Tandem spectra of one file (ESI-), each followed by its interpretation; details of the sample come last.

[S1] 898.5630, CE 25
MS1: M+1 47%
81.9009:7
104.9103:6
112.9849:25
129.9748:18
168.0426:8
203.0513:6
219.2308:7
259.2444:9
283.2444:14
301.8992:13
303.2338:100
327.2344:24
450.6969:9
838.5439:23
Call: [M+HCOO]- of PC 20:4_22:6, C50H80NO8P (rule-based lipid annotation). Observed at 8.0 min.
Peak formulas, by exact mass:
- 838.5439 C49H77NO8P-
- 327.2344 C22H31O2-
- 303.2338 C20H31O2-
- 283.2444 C21H31-
- 259.2444 C19H31-

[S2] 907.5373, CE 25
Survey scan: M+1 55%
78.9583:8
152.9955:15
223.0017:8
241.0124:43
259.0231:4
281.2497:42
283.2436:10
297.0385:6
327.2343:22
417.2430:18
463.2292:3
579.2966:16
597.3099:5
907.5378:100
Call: [M-H]- of PI 18:1_22:6, C49H81O13P (rule-based lipid annotation). Observed at 8.0 min.
Peak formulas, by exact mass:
- 907.5378 precursor
- 597.3099 C34H45O9-
- 579.2966 C27H48O11P-
- 463.2292 C32H31O3-
- 417.2430 C21H38O6P-
- 327.2343 C22H31O2-
- 297.0385 C9H14O9P-
- 283.2436 C21H31-
- 281.2497 C18H33O2-
- 259.0231 C6H12O9P-
- 241.0124 C6H10O8P-
- 223.0017 C6H8O7P-
- 152.9955 C3H6O5P-

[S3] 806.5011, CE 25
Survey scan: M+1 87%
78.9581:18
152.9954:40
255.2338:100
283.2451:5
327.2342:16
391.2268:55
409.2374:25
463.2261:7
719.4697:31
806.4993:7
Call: Lipid: PS 16:0_22:6 (C44H74NO10P, [M-H]-). Chain lengths come from the fragments; sn-positions and double-bond positions are open. Observed at 8.0 min.
Peak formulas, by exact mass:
- 806.4993 precursor
- 719.4697 C41H68O8P-
- 463.2261 C25H36O6P-
- 409.2374 C19H38O7P-
- 391.2268 C19H36O6P-
- 327.2342 C22H31O2-
- 255.2338 C16H31O2-
- 152.9954 C3H6O5P-

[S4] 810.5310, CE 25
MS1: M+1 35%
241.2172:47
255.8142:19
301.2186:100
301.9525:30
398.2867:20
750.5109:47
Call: Level 3: PC 15:0_20:5 | C43H76NO8P | [M+HCOO]-. Observed at 8.0 min.
Peak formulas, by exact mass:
- 750.5109 C42H73NO8P-
- 398.2867 C29H36N-
- 301.2186 C20H29O2-
- 241.2172 C15H29O2-

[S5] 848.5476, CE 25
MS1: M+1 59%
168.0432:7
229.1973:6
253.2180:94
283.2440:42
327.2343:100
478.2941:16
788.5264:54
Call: phosphatidylcholine; PC 16:1_22:6; C46H78NO8P; [M+HCOO]-. Observed at 8.1 min.
Peak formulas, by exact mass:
- 788.5264 C45H75NO8P-
- 478.2941 C23H45NO7P-
- 327.2343 C22H31O2-
- 283.2440 C21H31-
- 253.2180 C16H29O2-
- 229.1973 C17H25-
- 168.0432 C4H11NO4P-

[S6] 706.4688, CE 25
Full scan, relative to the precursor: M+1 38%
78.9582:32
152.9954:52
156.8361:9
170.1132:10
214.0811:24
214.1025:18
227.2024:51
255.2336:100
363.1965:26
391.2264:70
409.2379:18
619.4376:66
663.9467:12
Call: Level 3: PS 14:0_16:0 | C36H70NO10P | [M-H]-. Observed at 8.1 min.
Peak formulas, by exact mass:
- 619.4376 C33H64O8P-
- 409.2379 C19H38O7P-
- 391.2264 C19H36O6P-
- 255.2336 C16H31O2-
- 227.2024 C14H27O2-
- 152.9954 C3H6O5P-

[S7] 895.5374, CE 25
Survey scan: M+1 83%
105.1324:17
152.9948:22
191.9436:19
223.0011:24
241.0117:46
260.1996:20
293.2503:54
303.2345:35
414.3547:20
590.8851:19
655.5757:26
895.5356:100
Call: phosphatidylinositol; PI 19:2_20:4; C48H81O13P; [M-H]-. Observed at 8.2 min.
Peak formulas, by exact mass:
- 895.5356 precursor
- 303.2345 C20H31O2-
- 293.2503 C19H33O2-
- 241.0117 C6H10O8P-
- 223.0011 C6H8O7P-

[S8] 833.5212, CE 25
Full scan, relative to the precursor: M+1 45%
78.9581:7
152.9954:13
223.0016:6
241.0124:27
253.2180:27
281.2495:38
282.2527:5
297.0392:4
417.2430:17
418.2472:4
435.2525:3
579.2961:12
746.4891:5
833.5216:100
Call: Fragments are those of a phosphatidylinositol. Mass fits PI 16:1_18:1, C43H79O13P, as [M-H]-. Observed at 8.2 min.
Peak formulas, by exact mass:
- 833.5216 precursor
- 579.2961 C27H48O11P-
- 435.2525 C21H40O7P-
- 417.2430 C21H38O6P-
- 297.0392 C9H14O9P-
- 281.2495 C18H33O2-
- 253.2180 C16H29O2-
- 241.0124 C6H10O8P-
- 223.0016 C6H8O7P-
- 152.9954 C3H6O5P-

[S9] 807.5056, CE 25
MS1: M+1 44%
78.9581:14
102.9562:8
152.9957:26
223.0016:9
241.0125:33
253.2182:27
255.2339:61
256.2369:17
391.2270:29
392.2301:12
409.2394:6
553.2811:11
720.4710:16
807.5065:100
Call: Fragments are those of a phosphatidylinositol. Mass fits PI 16:0_16:1, C41H77O13P, as [M-H]-. Observed at 8.2 min.
Peak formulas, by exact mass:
- 807.5065 precursor
- 553.2811 C25H46O11P-
- 409.2394 C26H33O4-
- 391.2270 C19H36O6P-
- 255.2339 C16H31O2-
- 253.2182 C16H29O2-
- 241.0125 C6H10O8P-
- 223.0016 C6H8O7P-
- 152.9957 C3H6O5P-

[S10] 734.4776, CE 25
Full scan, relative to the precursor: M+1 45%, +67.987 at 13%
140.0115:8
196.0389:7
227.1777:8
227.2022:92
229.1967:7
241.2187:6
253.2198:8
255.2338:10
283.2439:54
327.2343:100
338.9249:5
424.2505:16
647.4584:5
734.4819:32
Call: PE 14:0_22:6, C41H70NO8P, [M-H]-; phosphatidylethanolamine by its class-specific fragments. Observed at 8.2 min.
Peak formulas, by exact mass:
- 734.4819 precursor
- 424.2505 C26H34NO4-
- 327.2343 C22H31O2-
- 283.2439 C21H31-
- 255.2338 C16H31O2-
- 241.2187 C15H29O2-
- 229.1967 C17H25-
- 227.2022 C14H27O2-
- 196.0389 C5H11NO5P-
- 140.0115 C2H7NO4P-

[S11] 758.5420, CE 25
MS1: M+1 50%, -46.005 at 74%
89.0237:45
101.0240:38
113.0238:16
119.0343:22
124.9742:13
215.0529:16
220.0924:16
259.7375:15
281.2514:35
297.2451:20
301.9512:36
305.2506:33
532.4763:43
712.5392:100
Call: Ion formula C41H76NO11-; adduct and structure open. (p = 0.97). Observed at 8.2 min.
Peak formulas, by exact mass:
- 712.5392 C40H74NO9-
- 532.4763 C34H62NO3-
- 297.2451 C18H33O3-
- 113.0238 C5H5O3-
- 101.0240 C4H5O3-
- 89.0237 C3H5O3-

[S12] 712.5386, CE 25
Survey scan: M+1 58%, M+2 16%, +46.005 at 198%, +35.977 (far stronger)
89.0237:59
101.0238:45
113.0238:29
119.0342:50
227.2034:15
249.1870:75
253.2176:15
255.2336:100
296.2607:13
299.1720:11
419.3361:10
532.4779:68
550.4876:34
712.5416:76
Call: Likely formula C40H75NO9 ([M-H]-, ion C40H74NO9-). Likely class: Sphingolipids. (p = 0.97). Observed at 8.2 min.
Peak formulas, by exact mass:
- 712.5416 precursor
- 299.1720 C12H27O8-
- 296.2607 C18H34NO2-
- 255.2336 C16H31O2-
- 253.2176 C16H29O2-
- 249.1870 C16H25O2-
- 113.0238 C5H5O3-
- 101.0238 C4H5O3-
- 89.0237 C3H5O3-

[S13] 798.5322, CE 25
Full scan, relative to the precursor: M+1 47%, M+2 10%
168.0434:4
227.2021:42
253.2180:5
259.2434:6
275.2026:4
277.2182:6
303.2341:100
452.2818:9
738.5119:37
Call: Lipid: PC 14:0_20:4 (C42H76NO8P, [M+HCOO]-). Observed at 8.2 min.
Peak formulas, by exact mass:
- 738.5119 C41H73NO8P-
- 303.2341 C20H31O2-
- 277.2182 C18H29O2-
- 275.2026 C18H27O2-
- 259.2434 C19H31-
- 253.2180 C16H29O2-
- 227.2021 C14H27O2-
- 168.0434 C4H11NO4P-

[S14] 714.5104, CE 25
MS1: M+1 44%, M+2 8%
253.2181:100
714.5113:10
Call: Likely formula C39H74NO8P ([M-H]-, ion C39H73NO8P-). Likely class: Glycerophospholipids. (p = 0.99). Observed at 8.3 min.
Candidates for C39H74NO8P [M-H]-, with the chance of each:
- CCCCCCC=CCCCCCCCC(=O)OCC(COP(=O)(O)OCCN(C)C)OC(=O)CCCCCCCC=CCCCCCC (22%)
- something else (78%)
Peak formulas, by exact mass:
- 714.5113 precursor
- 253.2181 C16H29O2-

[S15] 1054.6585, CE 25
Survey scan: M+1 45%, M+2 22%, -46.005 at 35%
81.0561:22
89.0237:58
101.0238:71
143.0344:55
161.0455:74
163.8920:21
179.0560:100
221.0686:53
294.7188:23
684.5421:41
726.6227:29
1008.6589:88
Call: Ion formula C52H96NO20-; adduct and structure open. (p = 0.97). Observed at 8.3 min.
Peak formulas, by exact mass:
- 684.5421 C39H74NO8-
- 179.0560 C6H11O6-
- 161.0455 C6H9O5-
- 143.0344 C6H7O4-
- 101.0238 C4H5O3-
- 89.0237 C3H5O3-

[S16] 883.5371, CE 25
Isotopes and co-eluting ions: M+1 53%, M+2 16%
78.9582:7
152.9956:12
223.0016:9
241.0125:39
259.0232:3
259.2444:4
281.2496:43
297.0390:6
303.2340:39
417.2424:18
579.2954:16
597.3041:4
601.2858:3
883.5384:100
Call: Level 3: PI 18:1_20:4 | C47H81O13P | [M-H]-. Observed at 8.3 min.
Peak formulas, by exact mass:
- 883.5384 precursor
- 579.2954 C27H48O11P-
- 417.2424 C21H38O6P-
- 303.2340 C20H31O2-
- 297.0390 C9H14O9P-
- 281.2496 C18H33O2-
- 259.2444 C19H31-
- 259.0232 C6H12O9P-
- 241.0125 C6H10O8P-
- 223.0016 C6H8O7P-
- 152.9956 C3H6O5P-

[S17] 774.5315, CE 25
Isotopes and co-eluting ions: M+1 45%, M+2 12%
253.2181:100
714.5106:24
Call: Level 3: PC 16:1_16:1 | C40H76NO8P | [M+HCOO]-. Observed at 8.3 min.
Peak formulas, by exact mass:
- 714.5106 C39H73NO8P-
- 253.2181 C16H29O2-

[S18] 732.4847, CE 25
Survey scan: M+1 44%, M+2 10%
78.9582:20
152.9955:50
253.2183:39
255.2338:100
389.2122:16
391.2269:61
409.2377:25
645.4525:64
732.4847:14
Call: PS 16:0_16:1, C38H72NO10P, [M-H]-; phosphatidylserine by its class-specific fragments. Observed at 8.3 min.
Peak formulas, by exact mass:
- 732.4847 precursor
- 645.4525 C35H66O8P-
- 409.2377 C19H38O7P-
- 391.2269 C19H36O6P-
- 389.2122 C19H34O6P-
- 255.2338 C16H31O2-
- 253.2183 C16H29O2-
- 152.9955 C3H6O5P-

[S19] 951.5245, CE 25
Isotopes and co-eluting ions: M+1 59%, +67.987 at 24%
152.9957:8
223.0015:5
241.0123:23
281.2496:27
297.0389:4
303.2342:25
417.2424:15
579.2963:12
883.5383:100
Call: [M-H+HCOONa]- of PI 38:5, C47H81O13P. Another ion of the same compound would help confirm this. (p = 0.92). Observed at 8.3 min.
Peak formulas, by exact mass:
- 883.5383 C47H80O13P-
- 303.2342 C20H31O2-
- 281.2496 C18H33O2-

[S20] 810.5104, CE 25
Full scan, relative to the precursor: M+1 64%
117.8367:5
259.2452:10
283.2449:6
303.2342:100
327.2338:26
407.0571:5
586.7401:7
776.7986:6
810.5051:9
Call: Likely formula C47H74NO8P ([M-H]-, ion C47H73NO8P-). Likely class: Glycerophospholipids. (p = 0.95). Observed at 8.3 min.
Peak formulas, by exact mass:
- 810.5051 precursor
- 327.2338 C22H31O2-
- 303.2342 C20H31O2-
- 283.2449 C21H31-

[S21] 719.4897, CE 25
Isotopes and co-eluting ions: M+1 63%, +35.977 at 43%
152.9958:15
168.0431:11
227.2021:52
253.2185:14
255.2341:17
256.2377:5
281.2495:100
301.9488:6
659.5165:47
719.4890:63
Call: [M-H]- of PG 14:0_18:1, C38H73O10P (rule-based lipid annotation). Observed at 8.3 min.
Peak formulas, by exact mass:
- 719.4890 precursor
- 281.2495 C18H33O2-
- 255.2341 C16H31O2-
- 253.2185 C16H29O2-
- 227.2021 C14H27O2-
- 168.0431 C8H8O4-•
- 152.9958 C3H6O5P-

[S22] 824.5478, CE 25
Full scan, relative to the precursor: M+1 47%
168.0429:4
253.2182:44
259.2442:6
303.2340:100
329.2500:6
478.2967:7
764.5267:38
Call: Lipid: PC 16:1_20:4 (C44H78NO8P, [M+HCOO]-). Observed at 8.4 min.
Peak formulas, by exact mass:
- 764.5267 C43H75NO8P-
- 478.2967 C23H45NO7P-
- 329.2500 C22H33O2-
- 303.2340 C20H31O2-
- 259.2442 C19H31-
- 253.2182 C16H29O2-
- 168.0429 C4H11NO4P-

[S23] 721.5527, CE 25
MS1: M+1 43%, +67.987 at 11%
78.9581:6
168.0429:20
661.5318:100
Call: Level 3: SM 32:0;O2 | C37H77N2O6P | [M+HCOO]-. Observed at 8.4 min.
Peak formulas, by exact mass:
- 661.5318 C36H74N2O6P-
- 168.0429 C4H11NO4P-

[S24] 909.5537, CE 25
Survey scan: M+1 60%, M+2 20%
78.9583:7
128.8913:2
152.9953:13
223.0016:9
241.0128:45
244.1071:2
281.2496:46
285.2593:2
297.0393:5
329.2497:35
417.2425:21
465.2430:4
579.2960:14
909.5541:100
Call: Level 3: PI 18:1_22:5 | C49H83O13P | [M-H]-. Observed at 8.4 min.
Peak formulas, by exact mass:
- 909.5541 precursor
- 579.2960 C27H48O11P-
- 465.2430 C25H38O6P-
- 417.2425 C21H38O6P-
- 329.2497 C22H33O2-
- 297.0393 C9H14O9P-
- 285.2593 C21H33-
- 281.2496 C18H33O2-
- 241.0128 C6H10O8P-
- 223.0016 C6H8O7P-

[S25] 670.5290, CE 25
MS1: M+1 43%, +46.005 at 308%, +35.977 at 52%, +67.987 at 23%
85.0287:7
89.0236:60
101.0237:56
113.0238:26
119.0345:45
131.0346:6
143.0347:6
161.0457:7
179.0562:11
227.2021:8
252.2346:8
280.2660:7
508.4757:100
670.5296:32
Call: Likely formula C38H73NO8 ([M-H]-, ion C38H72NO8-). Likely class: Sphingolipids. (p = 0.99). Observed at 8.4 min.
Peak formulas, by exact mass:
- 670.5296 precursor
- 508.4757 C32H62NO3-
- 280.2660 C18H34NO-
- 252.2346 C16H30NO-
- 227.2021 C14H27O2-
- 179.0562 C6H11O6-
- 161.0457 C6H9O5-
- 143.0347 C6H7O4-
- 131.0346 C5H7O4-
- 119.0345 C4H7O4-
- 113.0238 C5H5O3-

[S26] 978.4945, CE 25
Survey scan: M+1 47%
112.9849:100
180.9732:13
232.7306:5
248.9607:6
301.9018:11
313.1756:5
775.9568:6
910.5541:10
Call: No annotation. Observed at 8.4 min.

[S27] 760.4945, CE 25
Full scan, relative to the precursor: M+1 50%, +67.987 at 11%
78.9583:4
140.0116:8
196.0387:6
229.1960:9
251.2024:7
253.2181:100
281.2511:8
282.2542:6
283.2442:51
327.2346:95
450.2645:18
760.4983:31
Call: phosphatidylethanolamine; PE 16:1_22:6; C43H72NO8P; [M-H]-. Observed at 8.4 min.
Peak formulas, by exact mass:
- 760.4983 precursor
- 450.2645 C21H41NO7P-
- 327.2346 C22H31O2-
- 283.2442 C21H31-
- 253.2181 C16H29O2-
- 251.2024 C16H27O2-
- 229.1960 C17H25-
- 196.0387 C5H11NO5P-
- 140.0116 C2H7NO4P-

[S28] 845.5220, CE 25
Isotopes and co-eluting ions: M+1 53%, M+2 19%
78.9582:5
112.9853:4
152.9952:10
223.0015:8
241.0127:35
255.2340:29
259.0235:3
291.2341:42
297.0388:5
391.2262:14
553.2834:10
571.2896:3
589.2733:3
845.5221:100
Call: [M-H]- of PI 16:0_19:3, C44H79O13P (rule-based lipid annotation). Observed at 8.5 min.
Peak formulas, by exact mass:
- 845.5221 precursor
- 571.2896 C25H48O12P-
- 391.2262 C19H36O6P-
- 297.0388 C9H14O9P-
- 291.2341 C19H31O2-
- 259.0235 C6H12O9P-
- 255.2340 C16H31O2-
- 241.0127 C6H10O8P-
- 223.0015 C6H8O7P-

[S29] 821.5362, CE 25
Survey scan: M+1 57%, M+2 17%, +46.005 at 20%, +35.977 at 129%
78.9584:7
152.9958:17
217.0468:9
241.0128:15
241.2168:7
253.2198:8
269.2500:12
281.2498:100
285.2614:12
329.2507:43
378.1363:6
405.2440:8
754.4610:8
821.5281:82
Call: Fragments are those of a phosphatidylglycerol (or its isomer BMP). Mass fits PG 18:1_22:5, C46H79O10P, as [M-H]-. Observed at 8.5 min.
Peak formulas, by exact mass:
- 821.5281 precursor
- 405.2440 C27H33O3-
- 281.2498 C18H33O2-
- 269.2500 C17H33O2-
- 241.0128 C6H10O8P-
- 152.9958 C3H6O5P-
- 78.9584 O3P-

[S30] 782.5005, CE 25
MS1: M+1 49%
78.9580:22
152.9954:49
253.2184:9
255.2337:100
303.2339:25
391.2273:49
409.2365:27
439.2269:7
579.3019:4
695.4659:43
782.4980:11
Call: Fragments are those of a phosphatidylserine. Mass fits PS 16:0_20:4, C42H74NO10P, as [M-H]-. Observed at 8.5 min.
Peak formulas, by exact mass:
- 782.4980 precursor
- 695.4659 C39H68O8P-
- 439.2269 C23H36O6P-
- 409.2365 C19H38O7P-
- 391.2273 C19H36O6P-
- 303.2339 C20H31O2-
- 255.2337 C16H31O2-
- 253.2184 C16H29O2-
- 152.9954 C3H6O5P-

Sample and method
Organism or sample type: Homo sapiens
Acquired on: ABI Sciex 6600 TripleTOF
Preparation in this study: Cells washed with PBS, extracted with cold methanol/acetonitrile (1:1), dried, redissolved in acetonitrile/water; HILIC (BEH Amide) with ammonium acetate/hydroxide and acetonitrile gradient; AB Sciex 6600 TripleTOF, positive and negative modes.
This injection: material: Cultured cells; genotype: circLARP2 knockout; strain: PLC/PRF/5 (PLC) hepatocellular carcinoma cell line; chromatography: HILIC; ACQUITY UPLC BEH Amide (100 x 2.1mm,1.7um)
Project: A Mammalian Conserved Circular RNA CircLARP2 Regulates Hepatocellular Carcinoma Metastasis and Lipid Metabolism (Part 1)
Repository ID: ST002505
